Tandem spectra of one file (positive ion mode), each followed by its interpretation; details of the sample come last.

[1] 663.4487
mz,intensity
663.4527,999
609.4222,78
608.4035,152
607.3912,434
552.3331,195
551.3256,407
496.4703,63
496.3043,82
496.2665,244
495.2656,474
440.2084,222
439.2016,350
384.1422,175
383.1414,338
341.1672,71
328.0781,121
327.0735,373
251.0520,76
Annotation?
Formula C42H63O4P, ion [M+H]+. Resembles Tris(2,4-di-tert-butylphenyl)phosphate (CC(C)(C)c1ccc(OP(=O)(Oc2ccc(C(C)(C)C)cc2C(C)(C)C)Oc2ccc(C(C)(C)C)cc2C(C)(C)C)c(C(C)(C)C)c1) but not peak for peak; possibly an isomer. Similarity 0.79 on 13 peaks. It comes off at 9.8 min.
Peak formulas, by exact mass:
663.4527: precursor
607.3912: C38H56O4P+ (loss of C4H8)
552.3331: C34H49O4P+•
551.3256: C34H48O4P+
495.2656: C30H40O4P+
440.2084: C26H33O4P+•
439.2016: C26H32O4P+
383.1414: C22H24O4P+

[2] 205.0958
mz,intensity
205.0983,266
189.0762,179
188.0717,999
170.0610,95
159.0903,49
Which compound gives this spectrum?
Neutral formula C11H12N2O2 ([M+H]+); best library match Tryptophan, SMILES C(N)(Cc1c[nH]c2ccccc12)C(=O)O. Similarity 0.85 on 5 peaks. It comes off at 1.8 min.
Peak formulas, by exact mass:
205.0983: precursor
188.0717: C11H10NO2+ (loss of NH3)
170.0610: C11H8NO+ (loss of H2O + NH3)
159.0903: C10H11N2+ tryptophan immonium

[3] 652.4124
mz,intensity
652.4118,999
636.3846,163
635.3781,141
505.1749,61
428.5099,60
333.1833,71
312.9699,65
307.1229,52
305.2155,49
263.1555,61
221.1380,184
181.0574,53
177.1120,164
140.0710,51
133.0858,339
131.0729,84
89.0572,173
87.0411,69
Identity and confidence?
The ion is C28H62NO15+. (p = 0.95). It comes off at 3.2 min.
Peak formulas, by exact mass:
652.4118: precursor
333.1833: C23H25O2+
305.2155: C22H27N+•
221.1380: C10H21O5+
177.1120: C8H17O4+
133.0858: C6H13O3+

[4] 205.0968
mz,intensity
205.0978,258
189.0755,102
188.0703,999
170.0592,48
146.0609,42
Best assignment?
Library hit: Tryptophan; C11H12N2O2; [M+H]+; NC(Cc1c[nH]c2ccccc12)C(=O)O. It comes off at 1.8 min.
Peak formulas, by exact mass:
205.0978: precursor
188.0703: C11H10NO2+ (loss of NH3)
170.0592: C11H8NO+ (loss of H2O + NH3)
146.0609: C9H8NO+ (loss of C2H5NO)

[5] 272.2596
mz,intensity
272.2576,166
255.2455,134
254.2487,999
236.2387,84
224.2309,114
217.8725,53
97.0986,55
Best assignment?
Likely formula C16H33NO2 ([M+H]+, ion C16H34NO2+). (p = 0.95). It comes off at 5.0 min.
Peak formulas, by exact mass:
272.2576: precursor
254.2487: C16H32NO+ (loss of H2O)
236.2387: C16H30N+ (loss of 2 H2O)

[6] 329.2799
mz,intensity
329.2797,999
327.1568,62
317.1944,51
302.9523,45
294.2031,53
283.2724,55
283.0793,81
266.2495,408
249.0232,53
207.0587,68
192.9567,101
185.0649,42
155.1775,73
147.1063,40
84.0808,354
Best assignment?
The ion is C18H37N2O3+. (p = 0.97). It comes off at 4.7 min.
Ranked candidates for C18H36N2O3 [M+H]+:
Lauroyl Lysine, CCCCCCCCCCCC(=O)NCCCCC(N)C(=O)O 0.16
other 0.84
Peak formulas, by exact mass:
329.2797: precursor
283.2724: C17H35N2O+ (loss of CH2O2)
266.2495: C17H32NO+ (loss of CH5NO2)
84.0808: C5H10N+

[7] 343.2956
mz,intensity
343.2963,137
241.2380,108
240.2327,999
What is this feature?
The ion is C19H39N2O3+. (p = 1.00). It comes off at 4.7 min.
Peak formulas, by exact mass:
343.2963: precursor
240.2327: C15H30NO+

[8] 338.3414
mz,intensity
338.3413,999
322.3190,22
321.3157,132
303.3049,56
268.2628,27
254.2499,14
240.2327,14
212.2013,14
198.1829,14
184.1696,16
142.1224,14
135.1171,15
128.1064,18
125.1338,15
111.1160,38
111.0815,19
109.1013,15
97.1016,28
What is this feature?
Likely formula C22H43NO ([M+H]+, ion C22H44NO+). Class: Fatty Acyls. (p = 0.96). It comes off at 8.3 min.
Peak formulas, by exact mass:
338.3413: precursor
321.3157: C22H41O+ (loss of NH3)
303.3049: C22H39+ (loss of H2O + NH3)
268.2628: C17H34NO+ (loss of C5H10)
240.2327: C15H30NO+ (loss of C7H14)
212.2013: C13H26NO+
184.1696: C11H22NO+
142.1224: C8H16NO+
135.1171: C10H15+
128.1064: C7H14NO+
111.1160: C8H15+
111.0815: C7H11O+
109.1013: C8H13+
97.1016: C7H13+

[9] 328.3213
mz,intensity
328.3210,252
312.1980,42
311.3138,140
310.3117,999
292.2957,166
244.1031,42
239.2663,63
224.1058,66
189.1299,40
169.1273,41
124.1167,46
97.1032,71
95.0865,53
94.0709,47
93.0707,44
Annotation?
The ion is C20H42NO2+. (p = 0.98). It comes off at 6.0 min.
Peak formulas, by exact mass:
328.3210: precursor
310.3117: C20H40NO+ (loss of H2O)
95.0865: C7H11+
93.0707: C7H9+

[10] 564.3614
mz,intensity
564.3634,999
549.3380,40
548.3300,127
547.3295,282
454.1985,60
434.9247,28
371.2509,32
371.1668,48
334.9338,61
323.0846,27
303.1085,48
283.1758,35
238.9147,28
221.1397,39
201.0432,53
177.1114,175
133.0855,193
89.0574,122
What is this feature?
The ion is C24H54NO13+. Class: Organooxygen compounds. (p = 1.00). It comes off at 3.0 min.
Peak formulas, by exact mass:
564.3634: precursor
547.3295: C24H51O13+ (loss of NH3)
303.1085: C13H19O8+
283.1758: C12H27O7+
221.1397: C10H21O5+
201.0432: C11H7NO3+•
177.1114: C8H17O4+
133.0855: C6H13O3+

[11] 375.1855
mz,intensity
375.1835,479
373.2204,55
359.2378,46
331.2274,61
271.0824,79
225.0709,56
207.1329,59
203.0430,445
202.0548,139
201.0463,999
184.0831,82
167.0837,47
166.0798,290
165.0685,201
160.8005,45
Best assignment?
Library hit: Hydroxyzine; C21H27ClN2O2; [M+H]+; OCCOCCN1CCN(C(c2ccccc2)c2ccc(Cl)cc2)CC1. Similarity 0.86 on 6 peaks. It comes off at 4.1 min.
Peak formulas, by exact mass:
375.1835: precursor
202.0548: C13H11Cl+•
201.0463: C13H10Cl+ (piece *C(c1ccccc1)c1ccc(Cl)cc1)

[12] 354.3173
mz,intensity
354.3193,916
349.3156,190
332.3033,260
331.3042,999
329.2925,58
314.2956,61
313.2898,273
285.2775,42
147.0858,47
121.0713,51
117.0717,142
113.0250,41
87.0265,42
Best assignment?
Unassigned. It comes off at 8.1 min.

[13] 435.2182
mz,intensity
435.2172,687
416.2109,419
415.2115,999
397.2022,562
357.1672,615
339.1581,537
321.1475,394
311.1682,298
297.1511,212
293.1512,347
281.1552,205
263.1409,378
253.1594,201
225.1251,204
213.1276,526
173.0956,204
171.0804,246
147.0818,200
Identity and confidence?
C24H31FO6, [M+H]+: Triamcinolone acetonide or an isomer (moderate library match). CC1(C)OC2CC3C4CCC5=CC(=O)C=CC5(C)C4(F)C(O)CC3(C)C2(C(=O)CO)O1 Could also be CC1(C)OC2CC3C4CC=C5CC(=O)C=CC5(C)C4(F)C(O)CC3(C)C2(C(=O)CO)O1. It comes off at 4.3 min.
Peak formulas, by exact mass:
435.2172: precursor
415.2115: C24H31O6+ (loss of HF)
357.1672: C21H25O5+ (loss of C3H7FO)
297.1511: C16H22FO4+
173.0956: C12H13O+
147.0818: C7H12FO2+

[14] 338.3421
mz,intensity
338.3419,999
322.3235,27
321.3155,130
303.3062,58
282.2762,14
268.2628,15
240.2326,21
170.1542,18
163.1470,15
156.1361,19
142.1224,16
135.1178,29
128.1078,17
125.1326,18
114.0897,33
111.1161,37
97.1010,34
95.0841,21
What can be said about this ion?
Likely formula C22H43NO ([M+H]+, ion C22H44NO+). (p = 0.96). It comes off at 8.3 min.
Peak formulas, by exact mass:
338.3419: precursor
321.3155: C22H41O+ (loss of NH3)
303.3062: C22H39+ (loss of H2O + NH3)
268.2628: C17H34NO+ (loss of C5H10)
240.2326: C15H30NO+ (loss of C7H14)
170.1542: C10H20NO+
163.1470: C12H19+
142.1224: C8H16NO+
135.1178: C10H15+
128.1078: C7H14NO+
125.1326: C9H17+
111.1161: C8H15+
97.1010: C7H13+

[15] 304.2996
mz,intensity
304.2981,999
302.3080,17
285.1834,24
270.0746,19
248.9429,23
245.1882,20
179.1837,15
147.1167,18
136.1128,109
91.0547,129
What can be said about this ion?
The ion is C21H38N+. (p = 0.99). It comes off at 5.3 min.
Peak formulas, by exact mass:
304.2981: precursor
147.1167: C11H15+
136.1128: C9H14N+
91.0547: C7H7+

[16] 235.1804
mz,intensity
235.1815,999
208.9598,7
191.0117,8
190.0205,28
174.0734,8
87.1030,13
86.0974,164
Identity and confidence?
Likely formula C14H22N2O ([M+H]+, ion C14H23N2O+). (p = 0.97). It comes off at 9.3 min.
Peak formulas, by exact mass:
235.1815: precursor
86.0974: C5H12N+

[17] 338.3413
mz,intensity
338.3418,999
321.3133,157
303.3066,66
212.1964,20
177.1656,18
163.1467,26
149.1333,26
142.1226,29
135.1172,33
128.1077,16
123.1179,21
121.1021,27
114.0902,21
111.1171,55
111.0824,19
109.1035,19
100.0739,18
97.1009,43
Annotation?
Likely formula C22H43NO ([M+H]+, ion C22H44NO+). (p = 0.96). It comes off at 8.3 min.
Peak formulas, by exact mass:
338.3418: precursor
321.3133: C22H41O+ (loss of NH3)
303.3066: C22H39+ (loss of H2O + NH3)
149.1333: C11H17+
142.1226: C8H16NO+
135.1172: C10H15+
128.1077: C7H14NO+
123.1179: C9H15+
121.1021: C9H13+
114.0902: C6H12NO+
111.1171: C8H15+
97.1009: C7H13+

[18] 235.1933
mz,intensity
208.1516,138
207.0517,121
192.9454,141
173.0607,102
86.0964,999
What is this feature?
Unknown. It comes off at 3.2 min.

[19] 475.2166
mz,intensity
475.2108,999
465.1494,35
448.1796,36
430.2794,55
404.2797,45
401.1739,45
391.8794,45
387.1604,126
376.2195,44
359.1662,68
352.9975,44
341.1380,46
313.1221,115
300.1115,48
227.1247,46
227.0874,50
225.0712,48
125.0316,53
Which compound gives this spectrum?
Unknown. It comes off at 4.2 min.

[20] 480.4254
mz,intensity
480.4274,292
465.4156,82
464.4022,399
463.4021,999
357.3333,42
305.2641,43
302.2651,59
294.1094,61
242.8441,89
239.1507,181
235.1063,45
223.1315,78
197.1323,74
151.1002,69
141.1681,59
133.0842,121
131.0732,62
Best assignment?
Likely formula C26H54O6 ([M+NH4]+, ion C26H58NO6+). (p = 0.93). It comes off at 7.8 min.
Ranked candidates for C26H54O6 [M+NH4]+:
2-[2-[2-[2-(2-hexadecoxyethoxy)ethoxy]ethoxy]ethoxy]ethanol, CCCCCCCCCCCCCCCCOCCOCCOCCOCCOCCO 0.46
other 0.54
Peak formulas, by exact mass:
480.4274: precursor
463.4021: C26H55O6+ (loss of NH3)

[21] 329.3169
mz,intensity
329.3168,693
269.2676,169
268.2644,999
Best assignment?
Likely formula C19H40N2O2 ([M+H]+, ion C19H41N2O2+). (p = 0.96). It comes off at 5.3 min.
Ranked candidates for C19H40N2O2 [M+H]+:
N,N-dimethyl-3-(tetradecanoylamino)propan-1-amine oxide, CCCCCCCCCCCCCC(=O)NCCC[N+](C)(C)[O-] 0.46
other 0.54
Peak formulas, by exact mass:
329.3168: precursor
268.2644: C17H34NO+ (loss of C2H7NO)

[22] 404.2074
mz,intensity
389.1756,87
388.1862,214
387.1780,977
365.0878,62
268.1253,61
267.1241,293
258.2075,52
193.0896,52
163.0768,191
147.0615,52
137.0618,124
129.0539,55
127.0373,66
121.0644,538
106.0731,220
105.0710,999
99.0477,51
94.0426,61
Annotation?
Likely formula C22H26O6 ([M+NH4]+, ion C22H30NO6+). (p = 0.93). It comes off at 4.8 min.
Ranked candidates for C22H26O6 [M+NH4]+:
Cc1ccc(C2OC3COC(c4ccc(C)cc4)OC3C(C(O)CO)O2)cc1 0.47
CC1(c2ccccc2)OC2COC(C)(c3ccccc3)OC2C(C(O)CO)O1 0.05
Cc1ccc(C2OCC(C3OC(c4ccc(C)cc4)OC3C(O)CO)O2)cc1 0.05
Cc1ccc(C2OCC(C(O)C(O)C3COC(c4ccc(C)cc4)O3)O2)cc1 0.04
Cc1ccccc1C1OC2COC(c3ccccc3C)OC2C(C(O)CO)O1 0.03
other 0.36
Peak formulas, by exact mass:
388.1862: C22H28O6+•
387.1780: C22H27O6+ (loss of NH3)
267.1241: C14H19O5+
129.0539: C6H9O3+
121.0644: C8H9O+
105.0710: C8H9+

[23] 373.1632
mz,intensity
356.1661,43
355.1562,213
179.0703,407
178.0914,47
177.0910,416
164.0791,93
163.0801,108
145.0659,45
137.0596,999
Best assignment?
Tetrahydrocurcumin, C21H24O6, [M+H]+, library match (level 2). SMILES COc1cc(CCC(=O)CC(=O)CCc2ccc(O)c(OC)c2)ccc1O. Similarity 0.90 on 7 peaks. It comes off at 4.9 min.
Peak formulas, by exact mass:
355.1562: C21H23O5+ (loss of H2O)
179.0703: C10H11O3+ (piece *C(=O)CCc1ccc(O)c(OC)c1)
177.0910: C11H13O2+
137.0596: C8H9O2+ (piece *Cc1ccc(O)c(OC)c1)

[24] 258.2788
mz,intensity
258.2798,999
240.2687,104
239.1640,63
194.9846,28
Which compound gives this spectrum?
The ion is C16H36NO+. (p = 0.98). It comes off at 5.5 min.
Ranked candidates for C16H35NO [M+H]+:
16-aminohexadecan-1-ol, NCCCCCCCCCCCCCCCCO 0.22
1-aminohexadecan-2-ol, CCCCCCCCCCCCCCC(O)CN 0.05
other 0.73
Peak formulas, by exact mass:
258.2798: precursor
240.2687: C16H34N+ (loss of H2O)

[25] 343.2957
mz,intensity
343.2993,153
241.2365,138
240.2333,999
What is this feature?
The ion is C19H39N2O3+. Class: Carboxylic acids and derivatives. (p = 1.00). It comes off at 4.7 min.
Peak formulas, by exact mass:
343.2993: precursor
240.2333: C15H30NO+

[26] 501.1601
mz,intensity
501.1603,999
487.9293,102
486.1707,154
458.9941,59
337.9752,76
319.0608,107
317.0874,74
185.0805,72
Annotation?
No annotation. It comes off at 2.5 min.

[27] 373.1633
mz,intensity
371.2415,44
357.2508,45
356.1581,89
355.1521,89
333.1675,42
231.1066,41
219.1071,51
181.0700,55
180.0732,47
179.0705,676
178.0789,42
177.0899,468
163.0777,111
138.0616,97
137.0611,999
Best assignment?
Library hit: Tetrahydrocurcumin; C21H24O6; [M+H]+; COc1cc(CCC(=O)CC(=O)CCc2ccc(O)c(OC)c2)ccc1O. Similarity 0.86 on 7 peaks. It comes off at 4.9 min.
Peak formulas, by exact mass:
355.1521: C21H23O5+ (loss of H2O)
179.0705: C10H11O3+ (piece *C(=O)CCc1ccc(O)c(OC)c1)
177.0899: C11H13O2+

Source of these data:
Organism: Homo sapiens
Acquired on: maXis
Preparation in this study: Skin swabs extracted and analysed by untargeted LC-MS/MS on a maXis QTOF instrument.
Clinical group: psoriasis
Material: skin swab
Title: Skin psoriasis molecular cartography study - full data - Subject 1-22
Keywords: Skin, Psoriasis
MassIVE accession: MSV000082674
